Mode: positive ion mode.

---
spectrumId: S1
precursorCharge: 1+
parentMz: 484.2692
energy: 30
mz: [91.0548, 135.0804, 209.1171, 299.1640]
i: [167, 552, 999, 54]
annotation: ["C7H7+", "C9H11O+", "C12H17O3+", "C19H23O3+"]
Result: Composition C28H38NO6+; not identified further. Estimated probability 0.99. Observed at 4.2 min.

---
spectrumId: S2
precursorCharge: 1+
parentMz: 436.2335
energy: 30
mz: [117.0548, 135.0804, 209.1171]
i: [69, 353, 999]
annotation: ["C5H9O3+", "C9H11O+", "C12H17O3+"]
Result: Ion C23H34NO7+, likely [M+NH4]+ of C23H30O7; structure open. Estimated probability 0.97. Observed at 4.3 min.
Structure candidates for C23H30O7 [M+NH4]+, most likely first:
15% CC(=O)OCC(O)COc1ccc(C(C)(C)c2ccc(OCC(O)CO)cc2)cc1 (in silico)
4% CC(=O)OC(CO)COc1ccc(C(C)(C)c2ccc(OCC(O)CO)cc2)cc1 (in silico)
81% none of these

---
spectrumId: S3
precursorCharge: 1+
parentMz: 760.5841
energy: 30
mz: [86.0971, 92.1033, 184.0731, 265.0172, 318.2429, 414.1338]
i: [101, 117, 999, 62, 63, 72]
annotation: ["C5H12N+", null, "C5H15NO4P+", null, "C20H32NO2+", null]
Result: [M+H]+ of PC 34:1, C42H82NO8P (rule-based lipid annotation). Observed at 4.2 min.

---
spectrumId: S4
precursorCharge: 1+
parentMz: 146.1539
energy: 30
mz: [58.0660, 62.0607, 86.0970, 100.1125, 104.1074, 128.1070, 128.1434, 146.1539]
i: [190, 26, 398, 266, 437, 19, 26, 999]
annotation: ["C3H8N+ loss of C5H12O", "C2H8NO+ loss of C6H12", "C5H12N+ loss of C3H8O", "C6H14N+ loss of C2H6O", "C5H14NO+ loss of C3H6", null, "C8H18N+ loss of H2O", "C8H20NO+ (precursor)"]
Result: Ion C8H20NO+, likely [M+H]+ of C8H19NO; structure open. Estimated probability 0.90. Observed at 4.2 min.
Structure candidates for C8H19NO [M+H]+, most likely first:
31% N-ethyl-N-propylpropan-1-amine oxide, CCC[N+]([O-])(CC)CCC
6% CCCC[N+](C)([O-])CCC (in silico)
63% none of these

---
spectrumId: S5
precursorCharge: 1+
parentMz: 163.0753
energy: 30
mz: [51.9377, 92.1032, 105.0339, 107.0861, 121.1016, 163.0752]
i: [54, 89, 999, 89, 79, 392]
annotation: [null, null, "C7H5O+ loss of C3H6O", "C8H11+ loss of C2O2", null, "C10H11O2+ (precursor)"]
Result: Composition C10H11O2+; not identified further. Estimated probability 1.00. Observed at 4.3 min.
Structure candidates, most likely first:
23% Allyl benzoate, C=CCOC(=O)c1ccccc1 as [M+H]+
15% Benzoylacetone, CC(=O)CC(=O)c1ccccc1 as [M+H]+
5% 3-hydroxypropyl benzoate, O=C(OCCCO)c1ccccc1 as [M+H-H2O]+
57% none of these

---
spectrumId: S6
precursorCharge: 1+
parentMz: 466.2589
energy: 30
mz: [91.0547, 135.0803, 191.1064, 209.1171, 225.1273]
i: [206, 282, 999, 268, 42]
annotation: ["C7H7+", "C9H11O+", "C12H15O2+", "C12H17O3+", "C16H17O+"]
Result: Ion C28H36NO5+, likely [M+NH4]+ of C28H32O5; structure open. Estimated probability 0.93. Observed at 4.3 min.
Structure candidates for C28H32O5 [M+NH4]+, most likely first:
19% CC(C)(c1ccc(OCC(O)COCc2ccccc2)cc1)c1ccc(OCC2CO2)cc1 (in silico)
81% none of these

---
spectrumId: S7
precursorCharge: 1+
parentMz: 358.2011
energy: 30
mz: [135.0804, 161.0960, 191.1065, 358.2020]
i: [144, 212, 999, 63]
annotation: ["C9H11O+", "C11H13O+", "C12H15O2+", "C21H28NO4+ (precursor)"]
Result: [M+NH4]+ of Bisphenol A diglycidyl ether (C21H24O4); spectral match. c1cc(OCC2CO2)ccc1C(C)(C)c1ccc(OCC2CO2)cc1. Observed at 4.2 min.

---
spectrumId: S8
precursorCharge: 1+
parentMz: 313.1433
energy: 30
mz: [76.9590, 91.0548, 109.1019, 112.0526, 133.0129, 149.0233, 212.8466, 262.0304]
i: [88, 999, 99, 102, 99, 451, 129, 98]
annotation: [null, "C7H7+", "C8H13+", null, null, "C8H5O3+", null, null]
Result: Benzyl butyl phthalate, CCCCOC(=O)c1ccccc1C(=O)OCc1ccccc1 or a close isomer (C19H20O4, [M+H]+). Class: Benzene and substituted derivatives. Estimated probability 0.91. Observed at 4.3 min.
Structure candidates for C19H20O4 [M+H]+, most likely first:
91% Benzyl butyl phthalate, CCCCOC(=O)c1ccccc1C(=O)OCc1ccccc1
9% none of these

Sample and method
Source: Homo sapiens
MS platform: Thermo Q Exactive Orbitrap
Material: cultured CD34+-derived reticulocytes
Method: lipidomics, positive mode
Extract: MeOH:MeCN:H2O (5:3:2)
Title: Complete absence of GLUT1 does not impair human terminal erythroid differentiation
